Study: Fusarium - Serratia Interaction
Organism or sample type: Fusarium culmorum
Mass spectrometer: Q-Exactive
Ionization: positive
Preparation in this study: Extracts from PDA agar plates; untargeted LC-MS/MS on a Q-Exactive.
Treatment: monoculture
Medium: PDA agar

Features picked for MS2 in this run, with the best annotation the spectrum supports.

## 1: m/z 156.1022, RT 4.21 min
93.070 24 C7H9+ (CH5NO2 lost)
95.086 23 C7H11+ (CH3NO2 lost)
96.081 5
97.028 14 C5H5O2+ (C3H9N lost)
105.073 23
109.065 8 C7H9O+ (CH5NO lost)
110.097 20 C7H12N+ (CH2O2 lost)
111.080 29 C7H11O+ (CH3NO lost)
113.060 12 C6H9O2+ (C2H5N lost)
121.065 6 C8H9O+ (H2O + NH3 lost)
133.104 7
138.091 144 C8H12NO+ (H2O lost)
139.075 130 C8H11O2+ (NH3 lost)
156.102 999 C8H14NO2+ (precursor)
Result: The ion is C8H14NO2+. Estimated probability 1.00.

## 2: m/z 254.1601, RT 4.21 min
85.029 999 C4H5O2+
86.118 29
87.044 33
91.039 33
97.029 230 C5H5O2+
101.130 24
109.029 45 C6H5O2+
127.039 412 C6H7O3+
136.173 28
145.050 488
163.061 34
218.093 59
236.105 34
Result: Ion C10H24NO6+, likely [M+NH4]+ of C10H20O6; structure open. Estimated probability 0.98.
Ranked candidates for C10H20O6 [M+NH4]+: 0.15 Butyl-a-glucopyranoside, CCCCOC1OC(CO)C(O)C(O)C1O; 0.09 2-butan-2-yloxy-6-(hydroxymethyl)oxane-3,4,5-triol, CCC(C)OC1OC(CO)C(O)C(O)C1O; 0.07 2-(hydroxymethyl)-6-(2-methylpropoxy)oxane-3,4,5-triol, CC(C)COC1OC(CO)C(O)C(O)C1O; 0.03 n-butyl-beta-d-fructopyranoside, CCCCOC1(CO)OCC(O)C(O)C1O; 0.66 something else

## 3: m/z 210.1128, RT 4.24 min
87.044 94 C4H7O2+
124.076 206 C7H10NO+ (C4H6O2 lost)
144.960 11
150.092 92 C9H12NO+ (C2H4O2 lost)
151.039 13
164.107 500 C10H14NO+ (CH2O2 lost)
180.103 9
192.102 865 C11H14NO2+ (H2O lost)
210.113 999 C11H16NO3+ (precursor)
Result: Ion C11H16NO3+, likely [M+H]+ of C11H15NO3; structure open. Estimated probability 0.93.

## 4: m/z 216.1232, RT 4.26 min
86.060 139 C4H8NO+
87.068 112
88.076 349 C4H10NO+
111.044 130 C6H7O2+
121.064 100 C8H9O+ (C2H9NO3 lost)
127.063 243
128.071 114 C6H10NO2+ (C4H8O2 lost)
138.091 170 C8H12NO+ (C2H6O3 lost)
152.107 149 C9H14NO+ (CH2O2 + H2O lost)
156.102 261 C8H14NO2+ (C2H4O2 lost)
157.026 122
180.102 342 C10H14NO2+ (2 H2O lost)
198.113 999 C10H16NO3+ (H2O lost)
216.123 867 C10H18NO4+ (precursor)
Result: Ion C10H18NO4+, likely [M+H]+ of C10H17NO4; structure open. Estimated probability 0.98.

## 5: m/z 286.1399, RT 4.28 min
78.023 12
85.040 57 C3H5N2O+
96.081 25
113.107 52 C6H13N2+
141.102 634 C7H13N2O+
169.097 128 C8H13N2O2+
200.809 11
211.108 999 C10H15N2O3+ (C2H5NO2 lost)
224.248 11
286.139 70 C12H20N3O5+ (precursor)
Result: Ion C12H20N3O5+, likely [M+H]+ of C12H19N3O5; structure open. Estimated probability 0.99.
Ranked candidates for C12H19N3O5 [M+H]+: 0.20 CC(C)CC1NC(=O)C(CC(=O)NCC(=O)O)NC1=O (in silico); 0.80 something else

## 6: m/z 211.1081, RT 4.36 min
94.065 20
135.092 112 C8H11N2+ (C2H4O3 lost)
136.099 19
141.102 12
147.092 67 C9H11N2+ (CH2O2 + H2O lost)
153.102 72 C8H13N2O+ (C2H2O2 lost)
163.087 999 C9H11N2O+ (CH4O2 lost)
165.102 28
175.087 78 C10H11N2O+ (2 H2O lost)
193.097 578 C10H13N2O2+ (H2O lost)
211.108 168 C10H15N2O3+ (precursor)
Result: Ion C10H15N2O3+, likely [M+H]+ of C10H14N2O3; structure open. Estimated probability 0.88.

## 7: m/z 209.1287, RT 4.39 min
84.960 78
85.963 8
99.044 16 C5H7O2+
102.970 14
109.076 44 C6H9N2+
110.084 158
111.092 194 C6H11N2+ (C5H6O2 lost)
120.981 5
125.986 7
126.990 6
139.087 7
143.997 26
145.000 14
209.129 999 C11H17N2O2+ (precursor)
Result: The ion is C11H17N2O2+. Estimated probability 0.99.

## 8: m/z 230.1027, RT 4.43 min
84.045 13
100.076 98 C5H10NO+
138.091 649 C8H12NO+ (C2H4O4 lost)
166.086 475 C9H12NO2+ (CH2O2 + H2O lost)
168.065 19
184.097 999 C9H14NO3+ (CH2O2 lost)
212.092 306 C10H14NO4+ (H2O lost)
230.102 55 C10H16NO5+ (precursor)
Result: Ion C10H16NO5+, likely [M+H]+ of C10H15NO5; structure open. Estimated probability 0.88.
Ranked candidates for C10H15NO5 [M+H]+: 0.44 2-(2-oxopiperidin-1-yl)pentanedioic acid, O=C(O)CCC(C(=O)O)N1CCCCC1=O; 0.08 CC(C)C(C(=O)O)N1C(=O)CCC1C(=O)O (in silico); 0.48 something else

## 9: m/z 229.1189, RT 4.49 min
84.081 13
85.040 108 C3H5N2O+
86.096 92 C5H12N+
96.081 48 C6H10N+
113.034 63 C4H5N2O2+
113.107 108 C6H13N2+
116.071 100 C5H10NO2+
141.102 967 C7H13N2O+ (C3H4O3 lost)
156.102 20
169.097 146 C8H13N2O2+ (C2H4O2 lost)
201.123 43 C9H17N2O3+ (CO lost)
211.108 999 C10H15N2O3+ (H2O lost)
211.144 51
229.118 58 C10H17N2O4+ (precursor)
Result: Ion C10H17N2O4+, likely [M+H]+ of C10H16N2O4; structure open. Likely class: Carboxylic acids and derivatives. Estimated probability 0.99.
Ranked candidates for C10H16N2O4 [M+H]+: 0.21 CC(C)CC1NC(=O)C(CC(=O)O)NC1=O; 0.04 2-(5-butan-2-yl-3,6-dioxopiperazin-2-yl)acetic acid, CCC(C)C1NC(=O)C(CC(=O)O)NC1=O (in silico); 0.75 something else

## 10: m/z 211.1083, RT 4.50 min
80.948 79
85.040 245 C3H5N2O+
96.081 68 C6H10N+
113.035 81 C4H5N2O2+ (C6H10O lost)
113.107 217 C6H13N2+ (C4H2O3 lost)
115.138 45
125.071 41 C6H9N2O+ (C4H6O2 lost)
141.102 951 C7H13N2O+ (C3H2O2 lost)
152.855 45
163.087 173 C9H11N2O+ (CH4O2 lost)
165.101 81
169.097 95 C8H13N2O2+ (C2H2O lost)
193.096 295
211.108 999 C10H15N2O3+ (precursor)
Result: The ion is C10H15N2O3+. Estimated probability 0.94.

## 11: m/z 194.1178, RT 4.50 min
107.049 28 C7H7O+ (C4H9NO lost)
135.044 468 C8H7O2+ (C3H9N lost)
148.076 15
149.060 7
150.055 6
176.071 23
194.118 999 C11H16NO2+ (precursor)
Result: The ion is C11H16NO2+. Estimated probability 0.99.

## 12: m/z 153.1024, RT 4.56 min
79.937 6
89.002 22
98.008 23
108.080 7
110.084 14
111.968 51
114.080 6
122.084 7
123.092 297 C7H11N2+ (CH2O lost)
129.980 6
130.017 8
135.092 399 C8H11N2+ (H2O lost)
153.102 999 C8H13N2O+ (precursor)
Result: Ion C8H13N2O+, likely [M+H]+ of C8H12N2O; structure open. Estimated probability 0.94.
Ranked candidates for C8H12N2O [M+H]+: 0.30 2-(3,6-dimethylpyrazin-2-yl)ethanol, Cc1cnc(C)c(CCO)n1; 0.07 2-(5,6-dimethylpyrazin-2-yl)ethanol, Cc1ncc(CCO)nc1C; 0.06 Cc1cnc(CCO)c(C)n1 (in silico); 0.57 something else

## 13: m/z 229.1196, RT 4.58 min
85.040 98 C3H5N2O+
86.096 97 C5H12N+
96.081 29
100.112 56 C6H14N+
113.034 53 C4H5N2O2+
113.057 76
113.107 112 C6H13N2+
116.071 78 C5H10NO2+
141.102 873 C7H13N2O+ (C3H4O3 lost)
152.107 29
169.097 126 C8H13N2O2+ (C2H4O2 lost)
183.076 54 C8H11N2O3+ (C2H6O lost)
211.108 999 C10H15N2O3+ (H2O lost)
211.141 133
Result: Ion C10H17N2O4+, likely [M+H]+ of C10H16N2O4; structure open. Estimated probability 0.94.
Ranked candidates for C10H16N2O4 [M+H]+: 0.17 CC(C)CC1NC(=O)C(CC(=O)O)NC1=O; 0.04 2-(5-butan-2-yl-3,6-dioxopiperazin-2-yl)acetic acid, CCC(C)C1NC(=O)C(CC(=O)O)NC1=O (in silico); 0.79 something else

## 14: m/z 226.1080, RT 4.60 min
84.960 233
114.956 66
132.967 24
136.076 25
143.997 109
161.970 98
162.008 355
164.071 999 C9H10NO2+ (C2H6O2 lost)
166.087 24
178.086 121 C10H12NO2+ (CH4O2 lost)
180.019 30
190.087 25
208.097 950 C11H14NO3+ (H2O lost)
226.108 363 C11H16NO4+ (precursor)
Result: Ion C11H16NO4+, likely [M+H]+ of C11H15NO4; structure open. Estimated probability 0.97.

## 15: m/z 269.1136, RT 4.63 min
147.092 182 C9H11N2+
159.092 153 C10H11N2+
161.070 102 C9H9N2O+
175.087 147 C10H11N2O+ (C2H6O4 lost)
177.102 35
187.087 158 C11H11N2O+ (CH6O4 lost)
193.098 35
203.081 466 C11H11N2O2+ (CH6O3 lost)
205.097 141 C11H13N2O2+ (CH2O2 + H2O lost)
221.092 999 C11H13N2O3+ (CH4O2 lost)
233.092 958 C12H13N2O3+ (2 H2O lost)
237.124 140
251.102 460 C12H15N2O4+ (H2O lost)
269.113 531 C12H17N2O5+ (precursor)
Result: Ion C12H17N2O5+, likely [M+H]+ of C12H16N2O5; structure open. Estimated probability 0.83.

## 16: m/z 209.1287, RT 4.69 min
84.960 88
94.065 38 C6H8N+
122.096 34 C8H12N+ (C3H5NO2 lost)
135.092 105 C8H11N2+ (C3H6O2 lost)
143.997 30
149.071 33 C8H9N2O+ (C3H8O lost)
149.107 33 C9H13N2+ (C2H4O2 lost)
151.087 44 C8H11N2O+ (C3H6O lost)
153.102 128 C8H13N2O+ (C3H4O lost)
161.071 112 C9H9N2O+ (C2H8O lost)
163.087 334 C9H11N2O+ (C2H6O lost)
179.082 221 C9H11N2O2+ (C2H6 lost)
191.082 31
209.129 999 C11H17N2O2+ (precursor)
Result: The ion is C11H17N2O2+. Estimated probability 0.91.

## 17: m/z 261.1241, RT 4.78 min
149.071 203 C8H9N2O+
181.049 15
197.129 264
201.102 469 C12H13N2O+ (C2H4O2 lost)
237.908 50
243.113 581 C14H15N2O2+ (H2O lost)
248.207 14
261.124 999 C14H17N2O3+ (precursor)
Result: Ion C14H17N2O3+, likely [M+H]+ of C14H16N2O3; structure open. Estimated probability 0.79.

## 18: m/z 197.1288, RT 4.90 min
83.061 73 C4H7N2+
88.076 28 C4H10NO+
97.076 29 C5H9N2+
110.060 30 C6H8NO+ (C4H9NO lost)
125.071 76 C6H9N2O+ (C4H8O lost)
126.079 371
137.107 56 C8H13N2+ (C2H4O2 lost)
138.092 27 C8H12NO+ (C2H5NO lost)
152.108 29 C9H14NO+ (CH3NO lost)
169.133 31 C9H17N2O+ (CO lost)
179.090 71
179.118 294 C10H15N2O+ (H2O lost)
180.102 141 C10H14NO2+ (NH3 lost)
197.129 999 C10H17N2O2+ (precursor)
Result: The ion is C10H17N2O2+. Estimated probability 1.00.

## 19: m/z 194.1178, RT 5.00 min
107.049 47 C7H7O+ (C4H9NO lost)
134.060 100 C8H8NO+ (C3H8O lost)
135.044 478 C8H7O2+ (C3H9N lost)
141.971 5
149.060 5
152.071 117 C8H10NO2+ (C3H6 lost)
170.958 6
176.071 13
194.118 999 C11H16NO2+ (precursor)
Result: The ion is C11H16NO2+. Estimated probability 1.00.
Ranked candidates: 0.14 isoproterenol, CC(C)NCC(O)c1ccc(O)c(O)c1 as [M+H-H2O]+; 0.06 2-phenyl-2-(propan-2-ylamino)acetic acid, CC(C)NC(C(=O)O)c1ccccc1 as [M+H]+; 0.05 (4-carboxyphenyl)methyl-trimethylazanium, C[N+](C)(C)Cc1ccc(C(=O)O)cc1 as [M]+; 0.04 2-phenyl-2-(propylamino)acetic acid, CCCNC(C(=O)O)c1ccccc1 as [M+H]+; 0.71 something else

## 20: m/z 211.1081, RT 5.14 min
98.060 9
135.092 24 C8H11N2+ (C2H4O3 lost)
147.091 23 C9H11N2+ (CH2O2 + H2O lost)
151.087 7
163.087 49 C9H11N2O+ (CH4O2 lost)
165.055 11
165.102 54 C9H13N2O+ (CH2O2 lost)
166.110 13
175.087 82 C10H11N2O+ (2 H2O lost)
181.098 108 C9H13N2O2+ (CH2O lost)
193.097 289 C10H13N2O2+ (H2O lost)
211.108 999 C10H15N2O3+ (precursor)
Result: Ion C10H15N2O3+, likely [M+H]+ of C10H14N2O3; structure open. Estimated probability 0.93.

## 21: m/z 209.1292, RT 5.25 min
84.960 288
85.963 35
99.044 421 C5H7O2+
102.970 67
111.092 999 C6H11N2+ (C5H6O2 lost)
125.986 43
126.990 34
143.997 81
145.000 58
191.118 14
200.098 11
209.129 760 C11H17N2O2+ (precursor)
Result: The ion is C11H17N2O2+. Estimated probability 0.99.

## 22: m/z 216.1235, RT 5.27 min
84.960 17
85.065 28
86.060 758 C4H8NO+
95.049 122 C6H7O+
104.071 404 C4H10NO2+
104.933 21
113.060 999 C6H9O2+
128.071 43 C6H10NO2+ (C4H8O2 lost)
138.131 17
151.938 29
157.026 139
189.831 19
198.112 35
216.124 217 C10H18NO4+ (precursor)
Result: Ion C10H18NO4+, likely [M+H]+ of C10H17NO4; structure open. Estimated probability 0.92.
Ranked candidates for C10H17NO4 [M+H]+: 0.22 Fuscoatramide, CC(=CC(=O)NCCCC(=O)O)CCO; 0.05 CC(=O)CCCC(=O)NCCCC(=O)O (in silico); 0.73 something else

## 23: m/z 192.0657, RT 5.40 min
118.065 12
120.044 39
128.019 27
132.045 31
133.065 21
146.060 412 C9H8NO+ (CH2O2 lost)
148.039 163 C8H6NO2+ (C2H4O lost)
156.044 12
164.070 36
174.055 999 C10H8NO2+ (H2O lost)
192.066 385 C10H10NO3+ (precursor)
Result: The ion is C10H10NO3+. Estimated probability 1.00.

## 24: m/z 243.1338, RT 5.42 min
84.045 698 C4H6NO+
86.097 863 C5H12N+
102.092 104 C5H12NO+
105.070 50 C8H9+
114.091 80 C6H12NO+
121.065 17
123.117 65 C9H15+
129.066 385 C5H9N2O2+
131.118 69 C6H15N2O+
132.102 387 C6H14NO2+
169.134 27
197.128 999 C10H17N2O2+ (CH2O2 lost)
225.123 20
243.132 114 C11H19N2O4+ (precursor)
Result: Ion C11H19N2O4+, likely [M+H]+ of C11H18N2O4; structure open. Estimated probability 0.83.
Ranked candidates for C11H18N2O4 [M+H]+: 0.07 3-(5-butan-2-yl-3,6-dioxopiperazin-2-yl)propanoic acid, CCC(C)C1NC(=O)C(CCC(=O)O)NC1=O; 0.06 PyroglutamylIsoleucine, CCC(C)C(NC(=O)C1CCC(=O)N1)C(=O)O; 0.05 Pyroglutamylleucine, CC(C)CC(NC(=O)C1CCC(=O)N1)C(=O)O; 0.82 something else

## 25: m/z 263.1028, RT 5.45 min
130.065 130 C9H8N+
132.045 29
157.076 999 C10H9N2+
158.060 157 C10H8NO+
175.087 567 C10H11N2O+ (C3H4O3 lost)
199.087 34
203.082 236 C11H11N2O2+ (C2H4O2 lost)
204.066 16
217.097 85 C12H13N2O2+ (CH2O2 lost)
221.092 267 C11H13N2O3+ (C2H2O lost)
245.092 129 C13H13N2O3+ (H2O lost)
263.103 61 C13H15N2O4+ (precursor)
Result: Ion C13H15N2O4+, likely [M+H]+ of C13H14N2O4; structure open. Estimated probability 0.99.
Ranked candidates for C13H14N2O4 [M+H]+: 0.40 CC(=O)N1C(C(=O)O)CC2(O)c3ccccc3NC12; 0.16 2-acetamido-3-(2-oxo-1,3-dihydroindol-3-yl)propanoic acid, CC(=O)NC(CC1C(=O)Nc2ccccc21)C(=O)O; 0.44 something else

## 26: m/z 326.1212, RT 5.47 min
95.003 13
194.079 214 C8H13NNaO3+
224.089 20 C9H15NNaO4+
227.052 108 C8H12NaO6+ (C5H9NO lost)
285.085 26
290.100 16
308.109 28
326.121 999 C13H21NNaO7+ (precursor)
Result: Ion formula probably C13H21NNaO7+. Estimated probability 0.68.

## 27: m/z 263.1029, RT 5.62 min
130.065 134 C9H8N+
132.044 24
157.076 999 C10H9N2+
158.060 185 C10H8NO+
175.087 587 C10H11N2O+ (C3H4O3 lost)
199.086 32
203.081 252 C11H11N2O2+ (C2H4O2 lost)
217.097 81 C12H13N2O2+ (CH2O2 lost)
221.092 270 C11H13N2O3+ (C2H2O lost)
245.092 119 C13H13N2O3+ (H2O lost)
263.103 56 C13H15N2O4+ (precursor)
Result: Ion C13H15N2O4+, likely [M+H]+ of C13H14N2O4; structure open. Estimated probability 0.99.
Ranked candidates for C13H14N2O4 [M+H]+: 0.40 CC(=O)N1C(C(=O)O)CC2(O)c3ccccc3NC12; 0.16 2-acetamido-3-(2-oxo-1,3-dihydroindol-3-yl)propanoic acid, CC(=O)NC(CC1C(=O)Nc2ccccc21)C(=O)O; 0.44 something else

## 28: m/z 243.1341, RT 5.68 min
84.045 701 C4H6NO+
84.081 26
86.097 999 C5H12N+
102.091 127 C5H12NO+
113.070 17
123.117 37
123.973 17
129.066 94 C5H9N2O2+
132.102 781 C6H14NO2+
141.066 68 C6H9N2O2+
178.997 20
197.129 715 C10H17N2O2+ (CH2O2 lost)
225.123 31
243.133 137 C11H19N2O4+ (precursor)
Result: Ion C11H19N2O4+, likely [M+H]+ of C11H18N2O4; structure open. Likely class: Carboxylic acids and derivatives. Estimated probability 0.82.
Ranked candidates for C11H18N2O4 [M+H]+: 0.07 3-(5-butan-2-yl-3,6-dioxopiperazin-2-yl)propanoic acid, CCC(C)C1NC(=O)C(CCC(=O)O)NC1=O; 0.06 PyroglutamylIsoleucine, CCC(C)C(NC(=O)C1CCC(=O)N1)C(=O)O; 0.05 Pyroglutamylleucine, CC(C)CC(NC(=O)C1CCC(=O)N1)C(=O)O; 0.82 something else

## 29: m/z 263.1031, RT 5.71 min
79.905 12
116.071 16
130.065 121 C9H8N+
157.076 999 C10H9N2+
158.060 172 C10H8NO+
175.087 564 C10H11N2O+ (C3H4O3 lost)
199.087 26
203.082 238 C11H11N2O2+ (C2H4O2 lost)
217.097 70 C12H13N2O2+ (CH2O2 lost)
220.770 12
221.092 264 C11H13N2O3+ (C2H2O lost)
245.092 80 C13H13N2O3+ (H2O lost)
263.102 62 C13H15N2O4+ (precursor)
Result: Ion C13H15N2O4+, likely [M+H]+ of C13H14N2O4; structure open. Likely class: Indoles and derivatives. Estimated probability 0.99.
Ranked candidates for C13H14N2O4 [M+H]+: 0.40 CC(=O)N1C(C(=O)O)CC2(O)c3ccccc3NC12; 0.16 2-acetamido-3-(2-oxo-1,3-dihydroindol-3-yl)propanoic acid, CC(=O)NC(CC1C(=O)Nc2ccccc21)C(=O)O; 0.44 something else

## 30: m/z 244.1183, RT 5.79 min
83.049 106 C5H7O+
101.060 34
111.044 502 C6H7O2+
116.071 260 C5H10NO2+
128.071 58 C6H10NO2+
129.055 766 C6H9O3+
138.091 350 C8H12NO+
142.086 38
152.107 48 C9H14NO+ (C2H4O4 lost)
180.102 354 C10H14NO2+ (CH2O2 + H2O lost)
198.112 999 C10H16NO3+ (CH2O2 lost)
208.096 52 C11H14NO3+ (2 H2O lost)
226.107 228 C11H16NO4+ (H2O lost)
244.118 569 C11H18NO5+ (precursor)
Result: Ion C11H18NO5+, likely [M+H]+ of C11H17NO5; structure open. Likely class: Carboxylic acids and derivatives. Estimated probability 0.91.

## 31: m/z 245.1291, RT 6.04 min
185.107 524 C12H13N2+ (C2H4O2 lost)
227.085 241
227.118 592 C14H15N2O+ (H2O lost)
245.129 999 C14H17N2O2+ (precursor)
Result: Ion C14H17N2O2+, likely [M+H]+ of C14H16N2O2; structure open. Estimated probability 0.99.
Ranked candidates for C14H16N2O2 [M+H]+: 0.05 3-[2-(2-phenylethyl)-1H-imidazol-5-yl]propanoic acid, O=C(O)CCc1cnc(CCc2ccccc2)[nH]1; 0.05 3-(4-benzyl-5-methyl-1H-imidazol-2-yl)propanoic acid, Cc1[nH]c(CCC(=O)O)nc1Cc1ccccc1; 0.90 something else

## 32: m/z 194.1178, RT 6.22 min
107.049 29 C7H7O+ (C4H9NO lost)
120.081 7
135.044 468 C8H7O2+ (C3H9N lost)
149.059 15
194.118 999 C11H16NO2+ (precursor)
Result: The ion is C11H16NO2+. Estimated probability 0.99.

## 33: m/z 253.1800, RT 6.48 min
86.097 95
87.100 106
95.086 576 C7H11+
107.086 67 C8H11+
119.086 292 C9H11+
123.081 999 C8H11O+
135.117 86 C10H15+
161.097 90
189.165 64 C14H21+ (CH2O2 + H2O lost)
199.147 79 C15H19+ (3 H2O lost)
212.148 550
217.159 217 C15H21O+ (2 H2O lost)
235.169 709 C15H23O2+ (H2O lost)
253.179 885 C15H25O3+ (precursor)
Result: Ion C15H25O3+, likely [M+H]+ of C15H24O3; structure open. Estimated probability 0.84.
